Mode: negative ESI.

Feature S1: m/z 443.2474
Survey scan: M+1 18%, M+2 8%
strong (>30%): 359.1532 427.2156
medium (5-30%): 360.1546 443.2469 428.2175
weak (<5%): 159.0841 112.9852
Main product ions: 427.2156 C22H35O6S-, 359.1532 C17H27O6S-. Level 4: C23H40O6S | [M-H]-. Retention 1.1 min. CE 35.

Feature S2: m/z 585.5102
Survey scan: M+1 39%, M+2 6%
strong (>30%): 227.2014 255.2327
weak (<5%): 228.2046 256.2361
Fragments: 255.2327 C16H31O2-, 227.2014 C14H27O2-. Formula only (level 4): ion C35H69O6-; adduct uncertain. Retention 1.1 min. CE 35.

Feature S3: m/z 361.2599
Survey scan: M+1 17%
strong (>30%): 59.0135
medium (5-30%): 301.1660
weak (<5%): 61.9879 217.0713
Ion formula C19H37O6-; adduct and structure open. Retention 1.2 min. CE 35.

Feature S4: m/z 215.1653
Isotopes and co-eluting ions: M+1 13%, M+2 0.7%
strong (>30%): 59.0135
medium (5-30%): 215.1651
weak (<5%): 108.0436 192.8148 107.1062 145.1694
Likely formula C12H24O3 ([M-H]-, ion C12H23O3-). Retention 1.2 min. CE 35.
Chance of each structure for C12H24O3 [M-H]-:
  3-hydroxylauric acid, CCCCCCCCCC(O)CC(=O)O (0.32)
  something else (0.68)

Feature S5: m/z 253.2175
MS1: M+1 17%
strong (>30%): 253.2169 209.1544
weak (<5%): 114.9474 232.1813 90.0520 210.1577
Ion formula C16H29O2-; adduct and structure open. May be an in-source fragment. Retention 1.2 min. CE 35.

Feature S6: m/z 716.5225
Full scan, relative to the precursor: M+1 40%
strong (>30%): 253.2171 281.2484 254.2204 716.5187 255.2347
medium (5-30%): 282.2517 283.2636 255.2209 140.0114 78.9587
Head-group and chain ions give phosphatidylethanolamine: PE 16:1_18:0, C39H76NO8P, [M-H]-. Double-bond positions are not determined. Retention 1.3 min. CE 35.

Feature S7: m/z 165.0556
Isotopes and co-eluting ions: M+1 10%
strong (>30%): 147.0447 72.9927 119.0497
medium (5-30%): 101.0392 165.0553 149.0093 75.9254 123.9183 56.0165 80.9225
Ion formula C9H9O3-; adduct and structure open. Retention 1.3 min. CE 35.

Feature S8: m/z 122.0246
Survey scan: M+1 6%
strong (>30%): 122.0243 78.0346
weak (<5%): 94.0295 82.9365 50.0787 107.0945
Main product ions: 94.0295 C5H4NO-, 78.0346 C5H4N-. Ion formula C6H4NO2-; adduct and structure open. Class: Pyridines and derivatives. Retention 2.9 min. CE 35.

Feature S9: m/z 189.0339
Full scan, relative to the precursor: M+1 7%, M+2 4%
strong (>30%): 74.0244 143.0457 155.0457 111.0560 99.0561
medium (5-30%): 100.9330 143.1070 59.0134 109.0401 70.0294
Fragments: 155.0457 C6H7N2O3-, 143.0457 C5H7N2O3-, 111.0560 C5H7N2O-, 99.0561 C4H7N2O-, 74.0244 C2H4NO2-, 59.0134 C2H3O2-. Ion formula C6H9N2O3S-; adduct and structure open. Class: Carboxylic acids and derivatives. Retention 2.9 min. CE 35.

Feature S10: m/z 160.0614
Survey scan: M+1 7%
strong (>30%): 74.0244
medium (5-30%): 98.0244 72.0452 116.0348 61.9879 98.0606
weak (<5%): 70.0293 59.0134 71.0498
Likely formula C6H11NO4 ([M-H]-, ion C6H10NO4-). Class: Carboxylic acids and derivatives. Retention 3.3 min. CE 35.
Chance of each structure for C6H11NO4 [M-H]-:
  N-acetyl-threonine, CC(=O)NC(C(=O)O)C(C)O (0.26)
  3-hydroxybutyroyl glycine, CC(O)CC(=O)NCC(=O)O (0.05)
  something else (0.69)

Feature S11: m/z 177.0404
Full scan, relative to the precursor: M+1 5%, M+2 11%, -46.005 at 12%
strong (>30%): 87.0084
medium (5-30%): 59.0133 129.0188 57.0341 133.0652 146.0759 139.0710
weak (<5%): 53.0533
Ion formula C6H9O6-; adduct and structure open. Retention 4.1 min. CE 35.

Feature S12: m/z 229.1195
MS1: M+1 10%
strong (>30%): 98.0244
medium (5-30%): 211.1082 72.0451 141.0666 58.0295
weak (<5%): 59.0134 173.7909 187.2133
Likely formula C10H18N2O4 ([M-H]-, ion C10H17N2O4-). Retention 4.5 min. CE 35.
Chance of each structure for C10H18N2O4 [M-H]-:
  CC(=O)NCCCCNC(=O)CCC(=O)O (in silico) (0.07)
  4-[2-(2-methylpropanoylamino)ethylamino]-4-oxobutanoic acid, CC(C)C(=O)NCCNC(=O)CCC(=O)O (0.06)
  4-[2-(butanoylamino)ethylamino]-4-oxobutanoic acid, CCCC(=O)NCCNC(=O)CCC(=O)O (0.05)
  something else (0.82)

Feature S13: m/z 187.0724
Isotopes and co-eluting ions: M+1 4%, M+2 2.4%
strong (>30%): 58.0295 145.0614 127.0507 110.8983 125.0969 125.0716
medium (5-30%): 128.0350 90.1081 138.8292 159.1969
Ion formula C7H11N2O4-; adduct and structure open. Class: Carboxylic acids and derivatives. Retention 5.0 min. CE 35.

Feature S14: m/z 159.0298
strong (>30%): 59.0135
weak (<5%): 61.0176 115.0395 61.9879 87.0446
Ion formula C6H7O5-; adduct and structure open. Retention 5.3 min. CE 35.

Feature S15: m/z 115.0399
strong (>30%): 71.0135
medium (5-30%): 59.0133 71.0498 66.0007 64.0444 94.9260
Likely formula C5H8O3 ([M-H]-, ion C5H7O3-). Retention 5.8 min. CE 35.
Chance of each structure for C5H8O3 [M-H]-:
  3-ethenoxypropanoic acid, C=COCCC(=O)O (0.08)
  3-hydroxycyclobutane-1-carboxylic acid, O=C(O)C1CC(O)C1 (0.05)
  4-methyloxetane-2-carboxylic acid, CC1CC(C(=O)O)O1 (0.04)
  3-hydroxy-2-methylidenebutanoic acid, C=C(C(=O)O)C(C)O (0.03)
  something else (0.80)

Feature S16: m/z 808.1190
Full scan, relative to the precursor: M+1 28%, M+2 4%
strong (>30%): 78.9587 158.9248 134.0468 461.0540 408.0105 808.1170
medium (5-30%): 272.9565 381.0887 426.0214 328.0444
Main product ions: 134.0468 C5H4N5-, 78.9587 O3P-. Ion formula C23H37N7O17P3S-; adduct and structure open. Class: Fatty Acyls. Retention 6.0 min. CE 35.

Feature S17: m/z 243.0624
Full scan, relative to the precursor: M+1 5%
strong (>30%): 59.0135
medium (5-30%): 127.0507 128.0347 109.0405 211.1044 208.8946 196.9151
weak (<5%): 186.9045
Fragment formulas: 127.0507 C5H7N2O2-, 59.0135 C2H3O2-. Likely formula C9H12N2O6 ([M-H]-, ion C9H11N2O6-). Retention 6.0 min. CE 35.
Chance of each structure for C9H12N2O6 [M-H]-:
  NC(=O)C=CC(=O)NC(CCC(=O)O)C(=O)O (in silico) (0.10)
  CC(=O)C(=N)C(=O)NC(CCC(=O)O)C(=O)O (in silico) (0.03)
  something else (0.87)

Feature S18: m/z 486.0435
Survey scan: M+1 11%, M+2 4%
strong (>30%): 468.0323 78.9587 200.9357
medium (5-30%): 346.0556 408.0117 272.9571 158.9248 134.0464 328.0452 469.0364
Likely formula C12H19N5O12P2 ([M-H]-, ion C12H18N5O12P2-). Class: Purine nucleotides. Retention 6.0 min. CE 35.
Chance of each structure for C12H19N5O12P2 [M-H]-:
  Nc1ncnc2c1ncn2C1OC(COP(=O)(O)OP(=O)(O)OCC(O)O)C(O)C1O (in silico) (0.13)
  something else (0.87)

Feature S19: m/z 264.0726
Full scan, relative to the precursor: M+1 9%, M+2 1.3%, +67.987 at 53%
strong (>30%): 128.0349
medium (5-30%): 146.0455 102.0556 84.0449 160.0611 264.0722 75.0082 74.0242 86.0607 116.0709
Ion formula C9H14NO8-; adduct and structure open. Class: Carboxylic acids and derivatives. Retention 6.1 min. CE 35.

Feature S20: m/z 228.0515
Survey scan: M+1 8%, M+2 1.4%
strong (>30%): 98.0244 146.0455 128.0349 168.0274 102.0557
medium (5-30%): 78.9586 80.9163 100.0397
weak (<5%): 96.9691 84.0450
Peaks explained: 146.0455 C5H8NO4-, 128.0349 C5H6NO3-, 100.0397 C4H6NO2-, 98.0244 C4H4NO2-, 84.0450 C4H6NO-. Ion formula C9H10NO6-; adduct and structure open. Retention 6.1 min. CE 35.

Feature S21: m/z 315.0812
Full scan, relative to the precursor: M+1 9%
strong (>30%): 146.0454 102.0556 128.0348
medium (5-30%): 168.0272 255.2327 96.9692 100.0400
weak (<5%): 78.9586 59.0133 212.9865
Ion formula C10H16N2NaO8-; adduct and structure open. This ion alone may not settle the call. Retention 6.1 min. CE 35.

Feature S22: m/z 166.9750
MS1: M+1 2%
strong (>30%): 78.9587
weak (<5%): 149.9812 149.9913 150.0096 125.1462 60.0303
Likely formula C3H5O6P ([M-H]-, ion C3H4O6P-). Retention 6.2 min. CE 35.
Chance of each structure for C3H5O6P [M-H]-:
  Phosphoenolpyruvate, C=C(OP(=O)(O)O)C(=O)O (0.26)
  something else (0.74)

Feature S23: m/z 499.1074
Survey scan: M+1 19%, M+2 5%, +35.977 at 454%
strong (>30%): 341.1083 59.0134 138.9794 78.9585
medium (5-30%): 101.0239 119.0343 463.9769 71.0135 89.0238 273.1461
Likely formula C12H25O15P ([M+CH3COO]-, ion C14H28O17P-). This ion alone may not settle the call. Retention 6.3 min. CE 35.

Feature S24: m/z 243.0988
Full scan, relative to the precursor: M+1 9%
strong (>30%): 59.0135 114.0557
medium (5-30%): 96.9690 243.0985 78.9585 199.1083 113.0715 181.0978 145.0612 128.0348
Main product ions: 199.1083 C9H15N2O3-, 181.0978 C9H13N2O2-, 145.0612 C5H9N2O3-, 114.0557 C5H8NO2-, 113.0715 C5H9N2O-, 59.0135 C2H3O2-. Likely formula C10H16N2O5 ([M-H]-, ion C10H15N2O5-). Class: Carboxylic acids and derivatives. Retention 6.3 min. CE 35.
Chance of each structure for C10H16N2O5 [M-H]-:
  Prolylglutamic acid, O=C(O)CCC(NC(=O)C1CCCN1)C(=O)O (0.17)
  Glu-Pro, NC(CCC(=O)O)C(=O)N1CCCC1C(=O)O (0.04)
  something else (0.79)

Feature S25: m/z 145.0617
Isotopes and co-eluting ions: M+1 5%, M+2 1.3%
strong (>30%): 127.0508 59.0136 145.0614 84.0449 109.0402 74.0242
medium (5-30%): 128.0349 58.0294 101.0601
Fragments: 128.0349 C5H6NO3-, 127.0508 C5H7N2O2-, 109.0402 C5H5N2O-, 84.0449 C4H6NO-, 74.0242 C2H4NO2-, 59.0136 C2H3O2-. Likely formula C5H10N2O3 ([M-H]-, ion C5H9N2O3-). Retention 6.3 min. CE 35.
Chance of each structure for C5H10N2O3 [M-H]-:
  Glutamine, NC(=O)CCC(N)C(=O)O (0.32)
  4,4-diamino-5-oxopentanoic acid, NC(N)(C=O)CCC(=O)O (0.03)
  something else (0.65)

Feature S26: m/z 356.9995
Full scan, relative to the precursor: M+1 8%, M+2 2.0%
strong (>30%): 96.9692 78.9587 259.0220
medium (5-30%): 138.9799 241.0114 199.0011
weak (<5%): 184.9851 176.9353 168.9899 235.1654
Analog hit: Fructose 1,6-biphosphate | O=C(C(O)COP(=O)(O)O)C(O)C(O)COP(=O)(O)O | [M-H]- | delta +18.0106 | +H2O. Ion formula C6H15O13P2-. Likely change: water added: a hydrated form, or a less dehydrated ion of the same compound. Treat the relationship as a lead only. Retention 6.3 min. CE 35.

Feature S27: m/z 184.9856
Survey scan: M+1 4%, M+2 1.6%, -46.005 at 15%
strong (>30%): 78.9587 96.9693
Ion formula C3H6O7P-; adduct and structure open. Retention 6.4 min. CE 35.

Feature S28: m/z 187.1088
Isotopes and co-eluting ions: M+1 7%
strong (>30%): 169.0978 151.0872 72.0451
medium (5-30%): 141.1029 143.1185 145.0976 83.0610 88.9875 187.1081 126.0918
Ion formula C8H15N2O3-; adduct and structure open. Retention 6.4 min. CE 35.

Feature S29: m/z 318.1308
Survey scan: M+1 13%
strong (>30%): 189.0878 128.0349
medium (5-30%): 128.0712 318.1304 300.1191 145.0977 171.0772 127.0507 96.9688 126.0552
Ion formula C12H20N3O7-; adduct and structure open. Class: Carboxylic acids and derivatives. Retention 6.5 min. CE 35.

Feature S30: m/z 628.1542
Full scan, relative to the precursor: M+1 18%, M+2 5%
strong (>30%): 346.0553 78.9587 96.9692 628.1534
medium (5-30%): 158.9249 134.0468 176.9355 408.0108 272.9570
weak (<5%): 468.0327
Likely formula C19H33N7O13P2 ([M-H]-, ion C19H32N7O13P2-). Retention 6.7 min. CE 35.

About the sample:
Organism or sample type: Vibrio cholerae
Acquired on: Thermo Fusion Orbitrap
Material: bacterial cells
Method: hilic neg
Strain: N16961 background
Sample: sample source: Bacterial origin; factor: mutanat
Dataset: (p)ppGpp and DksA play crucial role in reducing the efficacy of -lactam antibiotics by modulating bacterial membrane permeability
